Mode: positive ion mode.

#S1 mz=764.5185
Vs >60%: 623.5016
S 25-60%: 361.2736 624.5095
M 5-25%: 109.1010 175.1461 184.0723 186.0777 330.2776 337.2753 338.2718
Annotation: Composition C43H75NO8P+; not identified further. Class: Glycerophospholipids. Confidence 0.96. tR 11.5 min.
Annotated peaks: 109.1010 = C8H13+; 184.0723 = C5H15NO4P+; 330.2776 = C22H36NO+; 337.2753 = C24H35N+•; 361.2736 = C23H37O3+; 623.5016 = C41H67O4+; 624.5095 = C37H71NO4P+

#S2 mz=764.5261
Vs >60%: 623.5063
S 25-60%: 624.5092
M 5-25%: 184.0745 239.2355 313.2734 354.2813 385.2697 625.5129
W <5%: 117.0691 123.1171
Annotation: No confident match or formula. tR 11.8 min.

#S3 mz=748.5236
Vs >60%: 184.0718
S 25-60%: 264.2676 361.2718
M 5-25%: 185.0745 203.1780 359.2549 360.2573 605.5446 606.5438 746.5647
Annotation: Composition C43H75NO7P+; not identified further. Class: Glycerophospholipids. Confidence 0.94. tR 11.9 min.
Annotated peaks: 184.0718 = C5H15NO4P+; 203.1780 = C15H23+; 264.2676 = C18H34N+; 359.2549 = C23H35O3+; 361.2718 = C23H37O3+; 605.5446 = C39H73O4+; 606.5438 = C38H72NO4+

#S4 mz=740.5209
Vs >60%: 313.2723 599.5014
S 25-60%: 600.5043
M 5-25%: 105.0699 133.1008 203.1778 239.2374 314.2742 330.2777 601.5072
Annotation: PE 36:4, C41H74NO8P, [M+H]+; phosphatidylethanolamine by its class-specific fragments. Only the total of carbons and double bonds is known. tR 12.0 min.
Annotated peaks: 105.0699 = C8H9+; 133.1008 = C10H13+; 203.1778 = C15H23+; 313.2723 = C19H37O3+; 330.2777 = C22H36NO+; 599.5014 = C39H67O4+

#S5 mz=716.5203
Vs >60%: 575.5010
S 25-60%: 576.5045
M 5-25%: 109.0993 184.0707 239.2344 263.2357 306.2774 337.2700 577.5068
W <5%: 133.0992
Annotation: Composition C39H75NO8P+; not identified further. Class: Glycerophospholipids. Confidence 1.00. tR 12.0 min.
Annotated peaks: 239.2344 = C16H31O+; 263.2357 = C18H31O+; 306.2774 = C20H36NO+; 575.5010 = C37H67O4+

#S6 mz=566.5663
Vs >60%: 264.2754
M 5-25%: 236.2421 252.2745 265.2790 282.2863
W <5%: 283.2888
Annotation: Not annotated. tR 13.3 min.

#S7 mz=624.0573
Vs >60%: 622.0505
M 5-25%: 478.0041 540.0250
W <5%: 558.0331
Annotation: No confident match or formula. tR 13.5 min.

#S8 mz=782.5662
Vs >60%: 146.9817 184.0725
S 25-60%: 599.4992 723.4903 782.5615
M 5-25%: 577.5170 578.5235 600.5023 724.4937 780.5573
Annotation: Composition C42H82NNaO8P+; not identified further. Class: Glycerophospholipids. Confidence 1.00. tR 16.3 min.
Annotated peaks: 146.9817 = C2H5NaO4P+; 577.5170 = C37H69O4+; 723.4903 = C39H73NaO8P+ (loss of C3H9N)

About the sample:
Sample origin: Homo sapiens
MS platform: maXis
Study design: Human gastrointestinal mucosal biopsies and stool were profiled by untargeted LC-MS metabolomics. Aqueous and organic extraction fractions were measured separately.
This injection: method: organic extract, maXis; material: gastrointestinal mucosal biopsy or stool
Title: Human dataset
